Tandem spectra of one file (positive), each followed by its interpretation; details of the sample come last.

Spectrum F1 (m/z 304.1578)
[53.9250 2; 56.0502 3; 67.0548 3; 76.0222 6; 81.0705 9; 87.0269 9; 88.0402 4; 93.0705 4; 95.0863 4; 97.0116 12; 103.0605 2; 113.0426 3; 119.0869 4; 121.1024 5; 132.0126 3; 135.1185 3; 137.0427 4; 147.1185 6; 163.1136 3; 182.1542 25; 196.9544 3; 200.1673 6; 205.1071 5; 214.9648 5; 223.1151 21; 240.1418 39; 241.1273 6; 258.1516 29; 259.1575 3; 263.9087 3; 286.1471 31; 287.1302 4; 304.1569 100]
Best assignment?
Fragment formulas: 286.1471 C14H24NO3S+, 258.1516 C13H24NO2S+, 240.1418 C13H22NOS+, 223.1151 C13H19OS+, 182.1542 C11H20NO+, 97.0116 C5H5S+. Ion C14H26NO4S+, likely [M+H]+ of C14H25NO4S; structure open. Likely class: Carboxylic acids and derivatives. (p = 0.95). Retention time: 186 s.
Ranked candidates for C14H25NO4S [M+H]+: O=C(O)CCCCCCCCCC1NC(C(=O)O)CS1 (in silico), p=0.15 | not listed, p=0.85

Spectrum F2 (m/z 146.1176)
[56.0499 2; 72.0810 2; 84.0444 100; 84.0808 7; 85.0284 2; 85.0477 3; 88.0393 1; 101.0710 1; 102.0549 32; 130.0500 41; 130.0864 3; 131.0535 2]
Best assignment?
Composition C7H16NO2+; not identified further. (p = 1.00). Retention time: 44 s.

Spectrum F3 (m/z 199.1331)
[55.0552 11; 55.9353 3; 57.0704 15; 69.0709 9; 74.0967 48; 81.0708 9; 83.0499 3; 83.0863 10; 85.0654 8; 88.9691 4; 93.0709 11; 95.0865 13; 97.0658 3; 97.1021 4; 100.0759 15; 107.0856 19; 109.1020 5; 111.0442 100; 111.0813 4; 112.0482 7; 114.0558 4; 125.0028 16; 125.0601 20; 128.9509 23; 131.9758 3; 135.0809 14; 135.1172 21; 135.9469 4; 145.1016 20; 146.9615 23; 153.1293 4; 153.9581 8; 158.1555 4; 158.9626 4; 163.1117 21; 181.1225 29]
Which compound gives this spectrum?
Fragment formulas: 181.1225 C11H17O2+, 163.1117 C11H15O+, 135.1172 C10H15+, 111.0442 C6H7O2+. Ion C11H19O3+, likely [M+H]+ of C11H18O3; structure open. (p = 0.95). Retention time: 244 s.

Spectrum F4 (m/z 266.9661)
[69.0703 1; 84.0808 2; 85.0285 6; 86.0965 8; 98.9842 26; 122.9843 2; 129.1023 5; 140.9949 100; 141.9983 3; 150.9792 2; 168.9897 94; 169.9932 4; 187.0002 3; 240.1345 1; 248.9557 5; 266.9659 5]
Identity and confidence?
Main product ions: 168.9897 C3H6O6P+, 140.9949 C2H6O5P+, 98.9842 H4O4P+. Ion C3H9O10P2+, likely [M+H]+ of C3H8O10P2; structure open. (p = 0.95). Retention time: 102 s.
Ranked candidates for C3H8O10P2 [M+H]+: 1,3-Bisphosphoglyceric acid, O=C(OP(=O)(O)O)C(O)COP(=O)(O)O, p=0.50 | 2,3-Bisphosphoglyceric acid, O=C(O)C(COP(=O)(O)O)OP(=O)(O)O, p=0.23 | phosphono 3-hydroxy-2-phosphonooxypropanoate, O=C(OP(=O)(O)O)C(CO)OP(=O)(O)O, p=0.08 | not listed, p=0.19

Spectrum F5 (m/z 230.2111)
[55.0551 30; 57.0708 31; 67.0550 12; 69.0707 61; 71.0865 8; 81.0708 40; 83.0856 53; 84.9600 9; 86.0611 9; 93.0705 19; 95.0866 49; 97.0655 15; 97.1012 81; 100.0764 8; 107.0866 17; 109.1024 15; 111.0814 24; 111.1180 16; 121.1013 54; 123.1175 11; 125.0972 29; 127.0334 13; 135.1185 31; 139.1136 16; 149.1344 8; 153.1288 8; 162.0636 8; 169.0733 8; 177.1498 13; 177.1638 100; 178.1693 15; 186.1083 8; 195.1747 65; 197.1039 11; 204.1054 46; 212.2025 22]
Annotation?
Main product ions: 177.1638 C13H21+, 97.1012 C7H13+. Composition C13H28NO2+; not identified further. Likely class: Fatty Acyls. (p = 0.99). Retention time: 233 s.

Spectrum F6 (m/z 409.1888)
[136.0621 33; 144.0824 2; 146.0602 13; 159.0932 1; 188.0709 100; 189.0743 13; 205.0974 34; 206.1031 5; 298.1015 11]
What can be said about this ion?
Peaks explained: 205.0974 C11H13N2O2+, 188.0709 C11H10NO2+, 146.0602 C9H8NO+. Composition C22H25N4O4+; not identified further. Likely class: Indoles and derivatives. (p = 0.99). Retention time: 69 s.
Ranked candidates for C11H12N2O2 [2M+H]+: Tryptophan, NC(Cc1c[nH]c2ccccc12)C(=O)O, p=0.30 | not listed, p=0.70

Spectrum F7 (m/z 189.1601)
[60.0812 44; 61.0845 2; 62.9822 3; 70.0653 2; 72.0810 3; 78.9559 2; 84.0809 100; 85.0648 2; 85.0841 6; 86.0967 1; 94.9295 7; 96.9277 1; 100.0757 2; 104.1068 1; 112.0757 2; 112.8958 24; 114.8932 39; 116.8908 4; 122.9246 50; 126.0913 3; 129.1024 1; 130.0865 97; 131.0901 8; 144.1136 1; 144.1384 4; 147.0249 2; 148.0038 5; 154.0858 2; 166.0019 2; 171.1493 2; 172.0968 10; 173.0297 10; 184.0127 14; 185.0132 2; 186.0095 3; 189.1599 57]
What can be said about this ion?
Assigned ions: 130.0865 C6H12NO2+, 84.0809 C5H10N+, 60.0812 C3H10N+. Composition C9H21N2O2+; not identified further. (p = 1.00). Retention time: 20 s.

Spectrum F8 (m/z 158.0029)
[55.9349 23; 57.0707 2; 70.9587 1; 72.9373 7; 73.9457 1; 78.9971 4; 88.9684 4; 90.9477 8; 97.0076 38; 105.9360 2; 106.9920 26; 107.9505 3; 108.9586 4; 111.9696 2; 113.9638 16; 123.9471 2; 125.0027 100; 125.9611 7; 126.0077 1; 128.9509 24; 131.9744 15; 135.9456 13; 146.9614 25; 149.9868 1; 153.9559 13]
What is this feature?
Unknown. Retention time: 103 s.

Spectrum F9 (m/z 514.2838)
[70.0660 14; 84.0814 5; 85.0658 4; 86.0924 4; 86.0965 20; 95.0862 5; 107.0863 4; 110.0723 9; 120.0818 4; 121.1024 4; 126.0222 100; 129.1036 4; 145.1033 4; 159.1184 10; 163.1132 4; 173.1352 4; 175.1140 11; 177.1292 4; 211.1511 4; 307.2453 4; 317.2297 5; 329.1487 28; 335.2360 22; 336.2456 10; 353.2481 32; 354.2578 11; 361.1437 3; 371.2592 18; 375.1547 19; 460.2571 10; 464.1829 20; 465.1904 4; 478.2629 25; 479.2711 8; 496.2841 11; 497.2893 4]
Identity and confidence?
Assigned ions: 478.2629 C26H40NO5S+, 353.2481 C24H33O2+, 335.2360 C24H31O+, 126.0222 C2H8NO3S+, 86.0965 C5H12N+, 70.0660 C4H8N+. Ion C26H44NO7S+, likely [M+H]+ of C26H43NO7S; structure open. Likely class: Steroids and steroid derivatives. (p = 0.94). Retention time: 188 s.
Ranked candidates for C26H43NO7S [M+H]+: CC(CCC(=O)NCCS(=O)(=O)O)C1CCC2C3C(=O)C(O)C4CC(O)CCC4(C)C3CCC12C (in silico), p=0.13 | not listed, p=0.87

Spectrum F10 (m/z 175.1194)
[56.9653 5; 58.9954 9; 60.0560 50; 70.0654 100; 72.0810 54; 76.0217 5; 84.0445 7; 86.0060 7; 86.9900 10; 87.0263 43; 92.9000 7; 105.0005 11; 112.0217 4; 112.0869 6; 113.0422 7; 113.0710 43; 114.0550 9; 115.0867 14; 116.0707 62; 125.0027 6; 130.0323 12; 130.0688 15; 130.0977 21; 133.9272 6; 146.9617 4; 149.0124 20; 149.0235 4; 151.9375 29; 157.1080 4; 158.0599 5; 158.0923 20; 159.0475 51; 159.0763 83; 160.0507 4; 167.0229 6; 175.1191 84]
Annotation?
Fragments: 158.0923 C6H12N3O2+, 130.0977 C5H12N3O+, 116.0707 C5H10NO2+, 113.0710 C5H9N2O+, 72.0810 C4H10N+, 70.0654 C4H8N+. Composition C6H15N4O2+; not identified further. May be an in-source fragment. (p = 1.00). Retention time: 44 s.

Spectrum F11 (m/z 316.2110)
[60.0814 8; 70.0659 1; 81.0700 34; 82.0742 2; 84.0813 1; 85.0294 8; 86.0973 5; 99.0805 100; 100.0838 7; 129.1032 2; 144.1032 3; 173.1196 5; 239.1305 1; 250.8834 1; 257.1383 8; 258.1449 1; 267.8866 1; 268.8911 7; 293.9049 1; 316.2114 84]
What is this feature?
Main product ions: 257.1383 C13H21O5+, 99.0805 C6H11O+, 85.0294 C4H5O2+, 81.0700 C6H9+. Composition C16H30NO5+; not identified further. (p = 0.99). Retention time: 146 s.

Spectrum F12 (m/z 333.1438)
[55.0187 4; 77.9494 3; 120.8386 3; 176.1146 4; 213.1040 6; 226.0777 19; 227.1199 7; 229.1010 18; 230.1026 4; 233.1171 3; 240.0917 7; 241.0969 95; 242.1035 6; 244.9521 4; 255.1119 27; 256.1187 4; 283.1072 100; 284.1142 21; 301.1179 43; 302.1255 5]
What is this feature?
Fragment formulas: 301.1179 C16H17N2O4+, 283.1072 C16H15N2O3+, 255.1119 C15H15N2O2+, 242.1035 C11H16NO5+, 241.0969 C14H13N2O2+, 55.0187 C3H3O+. Ion C17H21N2O5+, likely [M+H]+ of C17H20N2O5; structure open. (p = 0.97). Retention time: 185 s.

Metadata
Organism: Mus musculus
MS platform: Q-Exactive
Preparation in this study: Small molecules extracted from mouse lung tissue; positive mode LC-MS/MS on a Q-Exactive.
Medium: high-fat diet
Method: positive mode LC-MS/MS, Q-Exactive
Genotype: LDLR knockout
Material: lung tissue
Dataset: Mouse Lung Tissue Extract
Repository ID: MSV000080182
